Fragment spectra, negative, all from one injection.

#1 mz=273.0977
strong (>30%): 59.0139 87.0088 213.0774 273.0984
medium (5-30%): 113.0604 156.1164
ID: Composition C12H17O7-; not identified further. RT 16.9 min. CE 30.

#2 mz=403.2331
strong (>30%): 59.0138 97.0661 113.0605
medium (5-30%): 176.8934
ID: Composition C20H35O8-; not identified further. RT 16.9 min. CE 30.

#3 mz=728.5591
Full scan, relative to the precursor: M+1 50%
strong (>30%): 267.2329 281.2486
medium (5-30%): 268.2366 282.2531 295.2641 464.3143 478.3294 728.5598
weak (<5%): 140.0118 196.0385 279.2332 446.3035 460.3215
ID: Ion C41H79NO7P-, likely [M-H]- of C41H80NO7P; structure open. RT 16.9 min. CE 30.

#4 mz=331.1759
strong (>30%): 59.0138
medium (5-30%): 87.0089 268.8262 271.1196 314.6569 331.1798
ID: Composition C16H27O7-; not identified further. RT 16.9 min. CE 30.

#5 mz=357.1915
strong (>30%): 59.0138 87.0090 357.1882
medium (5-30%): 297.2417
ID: Composition C18H29O7-; not identified further. RT 16.9 min. CE 30.

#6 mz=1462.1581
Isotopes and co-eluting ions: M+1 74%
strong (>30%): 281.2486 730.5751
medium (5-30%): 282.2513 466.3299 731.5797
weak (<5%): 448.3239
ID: Composition C82H163N2O14P2-; not identified further. Likely class: Glycerophospholipids. This ion alone may not settle the call. RT 16.9 min. CE 30.

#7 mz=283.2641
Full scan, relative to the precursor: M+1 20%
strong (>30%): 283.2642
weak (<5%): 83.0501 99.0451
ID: Ion C18H35O2-, likely [M-H]- of C18H36O2; structure open. RT 16.8 min. CE 30.

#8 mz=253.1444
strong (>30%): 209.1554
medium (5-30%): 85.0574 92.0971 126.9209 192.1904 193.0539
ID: Ion C14H21O4-, likely [M-H]- of C14H22O4; structure open. RT 16.9 min. CE 30.
Structure candidates for C14H22O4 [M-H]-, most likely first: C=C1C(=O)OC(CCCCCCCC)C1C(=O)O 0.28; 4-methyl-2-octyl-5-oxo-2H-furan-3-carboxylic acid, CCCCCCCCC1OC(=O)C(C)=C1C(=O)O 0.04; other 0.68

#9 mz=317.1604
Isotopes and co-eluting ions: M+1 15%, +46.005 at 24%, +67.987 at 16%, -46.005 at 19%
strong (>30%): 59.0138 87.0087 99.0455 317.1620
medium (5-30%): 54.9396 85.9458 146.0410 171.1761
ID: Composition C15H25O7-; not identified further. RT 16.9 min. CE 30.

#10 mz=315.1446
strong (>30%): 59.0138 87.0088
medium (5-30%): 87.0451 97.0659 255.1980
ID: Composition C15H23O7-; not identified further. RT 16.9 min. CE 30.

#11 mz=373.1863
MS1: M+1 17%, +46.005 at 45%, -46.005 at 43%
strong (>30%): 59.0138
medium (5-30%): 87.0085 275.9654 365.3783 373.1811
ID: Composition C18H29O8-; not identified further. RT 16.9 min. CE 30.

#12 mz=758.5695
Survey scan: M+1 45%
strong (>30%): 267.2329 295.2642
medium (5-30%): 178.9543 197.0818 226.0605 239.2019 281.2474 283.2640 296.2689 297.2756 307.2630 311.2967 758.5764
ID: Ion C42H81NO8P-, likely [M-H]- of C42H82NO8P; structure open. RT 16.9 min. CE 30.

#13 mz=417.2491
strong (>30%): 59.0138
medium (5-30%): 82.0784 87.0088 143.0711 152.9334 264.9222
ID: Composition C21H37O8-; not identified further. RT 16.8 min. CE 30.

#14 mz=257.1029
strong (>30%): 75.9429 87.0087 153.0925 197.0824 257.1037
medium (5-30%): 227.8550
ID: Composition C12H17O6-; not identified further. RT 16.9 min. CE 30.

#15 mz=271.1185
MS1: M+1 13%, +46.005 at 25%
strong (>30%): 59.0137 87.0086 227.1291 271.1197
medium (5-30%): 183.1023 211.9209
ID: Composition C13H19O6-; not identified further. RT 16.9 min. CE 30.

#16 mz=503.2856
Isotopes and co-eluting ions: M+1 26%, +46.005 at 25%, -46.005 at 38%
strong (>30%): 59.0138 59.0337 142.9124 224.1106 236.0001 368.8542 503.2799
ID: Unassigned. RT 16.8 min. CE 30.

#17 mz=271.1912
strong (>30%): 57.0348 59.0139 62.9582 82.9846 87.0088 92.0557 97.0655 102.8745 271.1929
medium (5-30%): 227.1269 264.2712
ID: Composition C15H27O4-; not identified further. RT 16.9 min. CE 30.

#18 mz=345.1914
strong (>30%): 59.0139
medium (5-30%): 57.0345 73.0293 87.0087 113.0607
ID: Composition C17H29O7-; not identified further. RT 16.8 min. CE 30.

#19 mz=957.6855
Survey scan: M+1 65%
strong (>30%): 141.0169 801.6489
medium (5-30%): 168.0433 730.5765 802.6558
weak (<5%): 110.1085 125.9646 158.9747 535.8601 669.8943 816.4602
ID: No annotation. RT 16.8 min. CE 30.

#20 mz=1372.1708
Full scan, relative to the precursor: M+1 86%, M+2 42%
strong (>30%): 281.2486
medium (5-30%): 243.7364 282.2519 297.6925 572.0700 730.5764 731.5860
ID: Not annotated. RT 16.8 min. CE 30.

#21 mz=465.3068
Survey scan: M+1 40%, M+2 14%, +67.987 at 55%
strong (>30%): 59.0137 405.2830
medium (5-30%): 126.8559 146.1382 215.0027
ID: Unassigned. RT 16.9 min. CE 30.

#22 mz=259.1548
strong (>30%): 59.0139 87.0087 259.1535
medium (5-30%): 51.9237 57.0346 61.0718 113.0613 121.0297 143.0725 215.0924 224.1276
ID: Composition C13H23O5-; not identified further. RT 16.9 min. CE 30.

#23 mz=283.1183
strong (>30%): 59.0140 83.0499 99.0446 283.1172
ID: Composition C14H19O6-; not identified further. RT 16.9 min. CE 30.

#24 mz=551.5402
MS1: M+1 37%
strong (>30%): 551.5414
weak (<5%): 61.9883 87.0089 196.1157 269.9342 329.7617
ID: Unassigned. RT 16.9 min. CE 30.

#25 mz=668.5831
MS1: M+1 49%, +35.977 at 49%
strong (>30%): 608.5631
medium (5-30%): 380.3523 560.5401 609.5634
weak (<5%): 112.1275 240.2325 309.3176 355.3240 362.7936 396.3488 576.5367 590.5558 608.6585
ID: Composition C40H78NO6-; not identified further. RT 16.8 min. CE 30.

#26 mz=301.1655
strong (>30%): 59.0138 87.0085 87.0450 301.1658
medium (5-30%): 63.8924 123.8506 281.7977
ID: Composition C15H25O6-; not identified further. RT 16.9 min. CE 30.

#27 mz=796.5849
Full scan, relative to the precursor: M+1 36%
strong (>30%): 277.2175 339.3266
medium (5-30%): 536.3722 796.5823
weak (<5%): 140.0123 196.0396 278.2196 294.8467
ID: Head-group and chain ions give phosphatidylethanolamine: PE 18:3_22:0, C45H84NO8P, [M-H]-. RT 16.9 min. CE 30.

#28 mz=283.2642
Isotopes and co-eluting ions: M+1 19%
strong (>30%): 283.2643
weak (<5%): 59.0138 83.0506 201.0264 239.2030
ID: Composition C18H35O2-; not identified further. May be an in-source fragment. RT 16.9 min. CE 30.

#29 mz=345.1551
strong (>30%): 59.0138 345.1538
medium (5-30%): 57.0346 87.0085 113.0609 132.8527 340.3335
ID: Composition C16H25O8-; not identified further. RT 16.9 min. CE 30.

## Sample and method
Species: Caenorhabditis elegans
Acquired on: Thermo Orbitrap ID-X Tribrid
Study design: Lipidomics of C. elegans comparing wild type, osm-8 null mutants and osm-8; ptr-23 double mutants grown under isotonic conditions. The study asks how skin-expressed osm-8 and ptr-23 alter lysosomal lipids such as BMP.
Run details: genotype: osm-8(dr170) ptr-23(dr180) double mutant; medium: NGM plates with OP50, 51 mM NaCl; method: negative mode lipidomics, C18; material: whole worms (day 1 adults); time: day 1 adult
Study: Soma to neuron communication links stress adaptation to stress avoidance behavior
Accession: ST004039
